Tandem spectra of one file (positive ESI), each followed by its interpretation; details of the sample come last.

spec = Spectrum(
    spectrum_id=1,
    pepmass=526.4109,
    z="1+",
    ms2={81.070: 292, 83.050: (408, "C5H7O+"), 83.086: 202, 89.060: 1910, 97.065: 322, 109.101: 332, 111.044: (2590, "C6H7O2+"), 115.075: (1808, "C6H11O2+"), 126.102: 278, 129.055: (962, "C6H9O3+"), 133.086: 1282, 143.070: (8335, "C7H11O3+"), 161.081: (10000, "C7H13O4+"), 177.113: 264, 233.139: 258, 294.280: (1616, "C19H36NO+"), 327.202: 584}
)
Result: Ion formula C30H56NO6+; adduct and structure open. This ion alone may not settle the call. Estimated probability 0.93. Observed at 11.6 min.

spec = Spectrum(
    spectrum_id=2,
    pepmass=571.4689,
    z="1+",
    ms2={95.086: 223, 101.060: 209, 111.044: (1790, "C6H7O2+"), 115.075: (985, "C6H11O2+"), 129.055: (638, "C6H9O3+"), 143.070: (6152, "C7H11O3+"), 161.081: (10000, "C7H13O4+"), 233.139: (465, "C11H21O5+"), 294.280: (1744, "C19H36NO+")}
)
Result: Formula only (level 4): ion C32H63N2O6+; adduct uncertain. Observed at 11.6 min.

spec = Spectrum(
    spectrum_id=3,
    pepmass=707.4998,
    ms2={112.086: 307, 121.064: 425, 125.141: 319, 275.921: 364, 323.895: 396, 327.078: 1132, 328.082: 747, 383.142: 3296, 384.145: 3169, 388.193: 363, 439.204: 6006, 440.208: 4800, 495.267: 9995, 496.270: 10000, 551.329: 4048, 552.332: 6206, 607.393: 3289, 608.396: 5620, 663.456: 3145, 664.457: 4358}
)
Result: Not annotated. Observed at 11.7 min.

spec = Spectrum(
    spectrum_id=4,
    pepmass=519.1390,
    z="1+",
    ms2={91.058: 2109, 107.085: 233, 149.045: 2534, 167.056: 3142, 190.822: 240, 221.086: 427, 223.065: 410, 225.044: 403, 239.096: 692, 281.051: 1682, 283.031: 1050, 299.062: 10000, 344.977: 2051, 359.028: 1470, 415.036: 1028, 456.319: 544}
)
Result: No confident match or formula. Observed at 11.3 min.

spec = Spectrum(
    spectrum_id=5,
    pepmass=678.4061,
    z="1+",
    ms2={83.049: (787, "C5H7O+"), 97.065: 274, 101.060: (2015, "C5H9O2+"), 111.044: (8608, "C6H7O2+"), 115.076: (5278, "C6H11O2+"), 129.055: (5986, "C6H9O3+"), 143.071: (5142, "C7H11O3+"), 147.065: (1797, "C6H11O4+"), 161.081: (4429, "C7H13O4+"), 183.102: (3809, "C10H15O3+"), 201.112: (10000, "C10H17O4+"), 215.128: (7617, "C11H19O4+"), 233.140: 443, 243.116: 442, 255.160: (1076, "C14H23O4+"), 261.134: (534, "C12H21O6+"), 311.150: (493, "C16H23O6+"), 315.182: 296, 325.166: 345, 329.160: (1628, "C16H25O7+"), 361.186: (2217, "C17H29O8+"), 383.208: 374, 401.218: (3315, "C20H33O8+"), 415.233: (1098, "C21H35O8+"), 433.243: 232, 529.268: 261, 543.282: 246, 678.408: (999, "precursor")}
)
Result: Ion C33H60NO13+, likely [M+NH4]+ of C33H56O13; structure open. Estimated probability 0.90. Observed at 9.9 min.

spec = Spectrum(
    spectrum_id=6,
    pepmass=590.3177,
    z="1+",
    ms2={83.049: (922, "C5H7O+"), 101.060: (1906, "C5H9O2+"), 111.044: (5308, "C6H7O2+"), 129.055: (3318, "C6H9O3+"), 147.065: (873, "C6H11O4+"), 155.070: (5034, "C8H11O3+"), 155.106: 217, 173.081: (10000, "C8H13O4+"), 183.102: (1434, "C10H15O3+"), 201.112: (3650, "C10H17O4+"), 227.128: (1470, "C12H19O4+"), 245.139: 389, 255.159: 243, 373.186: (3999, "C18H29O8+"), 427.234: 247, 501.234: (479, "C24H37O11+"), 573.291: (5430, "C28H45O12+")}
)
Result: Ion C28H48NO12+, likely [M+NH4]+ of C28H44O12; structure open. Estimated probability 0.98. Observed at 10.1 min.

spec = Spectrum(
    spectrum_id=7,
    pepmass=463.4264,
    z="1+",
    ms2={98.994: 417, 182.154: (10000, "C11H20NO+"), 199.180: (3105, "C11H23N2O+"), 350.791: 359, 372.287: 466, 446.401: (538, "C29H52NO2+")}
)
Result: Ion formula C29H55N2O2+; adduct and structure open. Estimated probability 0.99. Observed at 11.6 min.

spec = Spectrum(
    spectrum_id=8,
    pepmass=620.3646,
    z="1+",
    ms2={83.049: (635, "C5H7O+"), 97.065: (428, "C6H9O+"), 101.060: 360, 111.044: (4834, "C6H7O2+"), 115.076: (1677, "C6H11O2+"), 125.096: 259, 129.055: (2791, "C6H9O3+"), 143.070: (4795, "C7H11O3+"), 147.065: (471, "C6H11O4+"), 161.081: (4856, "C7H13O4+"), 183.102: (2051, "C10H15O3+"), 201.112: (1190, "C10H17O4+"), 215.128: (10000, "C11H19O4+"), 233.139: 333, 255.160: 230, 325.165: 213, 329.160: 320, 343.176: 327, 361.186: (1019, "C17H29O8+"), 383.207: 212, 401.218: (861, "C20H33O8+"), 415.234: (758, "C21H35O8+"), 543.281: 230, 620.365: (1875, "precursor")}
)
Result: Ion C30H54NO12+, likely [M+NH4]+ of C30H50O12; structure open. Estimated probability 0.91. Observed at 10.2 min.

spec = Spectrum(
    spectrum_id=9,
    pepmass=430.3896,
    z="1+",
    ms2={311.295: (10000, "C20H39O2+"), 430.391: (2338, "precursor")}
)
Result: Ion formula C25H52NO4+; adduct and structure open. Likely class: Fatty Acyls. Estimated probability 0.93. Observed at 10.4 min.

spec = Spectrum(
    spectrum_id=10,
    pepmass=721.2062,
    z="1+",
    ms2={82.981: 272, 85.065: 308, 95.049: 262, 109.065: 290, 111.044: (699, "C6H7O2+"), 111.080: 267, 118.086: (715, "C5H12NO2+"), 123.117: 251, 129.055: (812, "C6H9O3+"), 201.113: (538, "C10H17O4+"), 369.152: 914, 441.210: 10000, 467.228: 627, 469.205: 564, 524.989: 266, 568.371: 325, 593.294: (9561, "C31H37F2N7O3+•"), 721.206: (2896, "precursor")}
)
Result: Ion C31H37BrF3N8O4+; neutral C31H36BrF3N8O4, RDBE 16; structure open. Observed at 10.3 min.

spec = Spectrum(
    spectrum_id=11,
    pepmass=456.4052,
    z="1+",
    ms2={81.070: (1498, "C6H9+"), 83.086: (964, "C6H11+"), 89.060: 5898, 95.086: (1670, "C7H11+"), 97.102: (861, "C7H13+"), 99.873: 474, 101.096: (1575, "C6H13O+"), 107.070: (5352, "C4H11O3+"), 107.917: 494, 109.102: (1116, "C8H13+"), 121.102: (550, "C9H13+"), 135.117: (909, "C10H15+"), 162.019: 482, 163.133: (9536, "C8H19O3+"), 169.085: 532, 175.076: 919, 249.142: 538, 294.280: (10000, "C19H36NO+"), 308.009: 536, 309.280: (742, "C20H37O2+"), 340.236: 772, 411.319: 695}
)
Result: Best ion formula, uncertain: C27H54NO4+. Estimated probability 0.81. Observed at 12.0 min.

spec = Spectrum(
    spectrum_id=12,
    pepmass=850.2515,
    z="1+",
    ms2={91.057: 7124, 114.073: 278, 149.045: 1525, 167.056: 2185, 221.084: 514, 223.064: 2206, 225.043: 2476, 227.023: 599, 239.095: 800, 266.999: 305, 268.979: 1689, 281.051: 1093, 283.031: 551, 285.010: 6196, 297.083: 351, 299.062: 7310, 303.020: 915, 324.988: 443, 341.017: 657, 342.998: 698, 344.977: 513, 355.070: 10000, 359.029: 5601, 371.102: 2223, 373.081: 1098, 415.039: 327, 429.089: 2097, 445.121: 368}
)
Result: No confident match or formula. Observed at 12.0 min.

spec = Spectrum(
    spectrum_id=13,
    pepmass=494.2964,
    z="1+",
    ms2={83.049: (416, "C5H7O+"), 97.065: 286, 111.044: (3750, "C6H7O2+"), 115.075: (1284, "C6H11O2+"), 129.055: (1174, "C6H9O3+"), 143.070: (4868, "C7H11O3+"), 161.081: (2871, "C7H13O4+"), 183.102: (1256, "C10H15O3+"), 215.128: (10000, "C11H19O4+"), 325.165: 257, 361.186: (547, "C17H29O8+")}
)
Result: Ion C23H44NO10+, likely [M+NH4]+ of C23H40O10; structure open. Estimated probability 0.99. Observed at 10.0 min.

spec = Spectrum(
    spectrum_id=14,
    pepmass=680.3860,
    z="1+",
    ms2={83.049: (442, "C5H7O+"), 85.101: (1486, "C6H13+"), 87.044: (539, "C4H7O2+"), 89.060: (9883, "C4H9O2+"), 97.101: 382, 101.060: (1429, "C5H9O2+"), 111.044: (4429, "C6H7O2+"), 115.075: (809, "C6H11O2+"), 117.091: (754, "C6H13O2+"), 129.055: (4448, "C6H9O3+"), 133.086: (5435, "C6H13O3+"), 143.070: (2225, "C7H11O3+"), 147.065: (2360, "C6H11O4+"), 161.081: (2646, "C7H13O4+"), 177.112: (1682, "C8H17O4+"), 183.102: (1622, "C10H15O3+"), 201.112: (10000, "C10H17O4+"), 215.128: (3254, "C11H19O4+"), 221.139: 339, 257.248: (903, "C16H33O2+"), 301.274: (594, "C18H37O3+"), 311.149: 385, 329.160: (1462, "C16H25O7+"), 361.186: (407, "C17H29O8+"), 401.218: 312, 415.254: (434, "C18H39O10+"), 583.442: 2017, 600.469: 1481}
)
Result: Ion C32H58NO14+, likely [M+NH4]+ of C32H54O14; structure open. Estimated probability 0.91. Observed at 10.0 min.

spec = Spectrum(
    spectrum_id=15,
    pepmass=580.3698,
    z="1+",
    ms2={83.049: (972, "C5H7O+"), 89.016: 589, 89.060: (1832, "C4H9O2+"), 101.060: (3115, "C5H9O2+"), 107.070: (481, "C4H11O3+"), 111.044: (7583, "C6H7O2+"), 129.055: (7573, "C6H9O3+"), 145.122: (1105, "C8H17O2+"), 147.065: (3499, "C6H11O4+"), 155.070: (3311, "C8H11O3+"), 163.133: (2012, "C8H19O3+"), 173.081: (4622, "C8H13O4+"), 183.102: (2937, "C10H15O3+"), 201.112: (10000, "C10H17O4+"), 215.128: (526, "C11H19O4+"), 216.928: 1896, 217.107: (1477, "C10H17O5+"), 255.159: (754, "C14H23O4+"), 273.169: (555, "C14H25O5+"), 288.196: (809, "C18H26NO2+"), 289.199: 1270, 290.203: 862, 329.160: 846, 373.186: 4370, 401.217: 1063, 417.034: 869, 417.212: 3289, 473.275: 1025}
)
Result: Ion C28H54NO11+, likely [M+NH4]+ of C28H50O11; structure open. Estimated probability 0.99. Observed at 10.0 min.

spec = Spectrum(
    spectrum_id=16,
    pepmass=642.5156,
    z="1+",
    ms2={85.101: (1409, "C6H13+"), 87.044: (815, "C4H7O2+"), 89.060: (10000, "C4H9O2+"), 111.117: (408, "C8H15+"), 117.091: (912, "C6H13O2+"), 121.102: 381, 133.086: (6650, "C6H13O3+"), 177.113: (1688, "C8H17O4+"), 263.251: 411, 288.716: 453, 299.295: (614, "C19H39O2+"), 415.252: 534}
)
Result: Ion C33H72NO10+, likely [M+NH4]+ of C33H68O10; structure open. Estimated probability 0.97. Observed at 11.7 min.
Possible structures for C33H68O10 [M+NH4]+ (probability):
  CCCCCCCCCCCCCCCOCCOCCOCCOCCOCCOCCOCCOCCOCCO 0.51
  not listed 0.49

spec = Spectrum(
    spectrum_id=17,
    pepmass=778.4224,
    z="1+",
    ms2={83.049: (1323, "C5H7O+"), 97.065: (479, "C6H9O+"), 101.060: (2284, "C5H9O2+"), 111.044: (10000, "C6H7O2+"), 115.075: (2051, "C6H11O2+"), 129.055: (7642, "C6H9O3+"), 143.070: (5034, "C7H11O3+"), 147.065: (2600, "C6H11O4+"), 161.081: (4861, "C7H13O4+"), 175.076: 236, 183.102: (4590, "C10H15O3+"), 201.112: (9429, "C10H17O4+"), 215.128: (8848, "C11H19O4+"), 221.081: 270, 233.139: 259, 255.159: (873, "C14H23O4+"), 293.138: 212, 311.149: (406, "C16H23O6+"), 325.165: 204, 329.160: (1080, "C16H25O7+"), 343.177: 201, 361.186: (1160, "C17H29O8+"), 383.206: 394, 401.218: (2430, "C20H33O8+"), 415.233: (557, "C21H35O8+"), 529.265: 317, 601.323: 286}
)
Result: Ion C37H64NO16+, likely [M+NH4]+ of C37H60O16; structure open. Estimated probability 0.90. Observed at 10.2 min.

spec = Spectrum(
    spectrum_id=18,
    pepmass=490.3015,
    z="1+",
    ms2={83.049: (494, "C5H7O+"), 101.060: (1886, "C5H9O2+"), 104.107: 2812, 111.044: (4565, "C6H7O2+"), 115.076: 233, 129.055: (5220, "C6H9O3+"), 132.102: 547, 147.065: (2871, "C6H11O4+"), 183.102: (2703, "C10H15O3+"), 201.112: (10000, "C10H17O4+"), 255.159: (760, "C14H23O4+"), 311.150: 383, 329.160: (1105, "C16H25O7+"), 383.207: 342, 401.217: (2374, "C20H33O8+")}
)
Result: Best ion formula, uncertain: C24H44NO9+. Estimated probability 0.88. Observed at 10.1 min.

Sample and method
Source given for the study: environmental samples
Mass spectrometer: Q Exactive
Study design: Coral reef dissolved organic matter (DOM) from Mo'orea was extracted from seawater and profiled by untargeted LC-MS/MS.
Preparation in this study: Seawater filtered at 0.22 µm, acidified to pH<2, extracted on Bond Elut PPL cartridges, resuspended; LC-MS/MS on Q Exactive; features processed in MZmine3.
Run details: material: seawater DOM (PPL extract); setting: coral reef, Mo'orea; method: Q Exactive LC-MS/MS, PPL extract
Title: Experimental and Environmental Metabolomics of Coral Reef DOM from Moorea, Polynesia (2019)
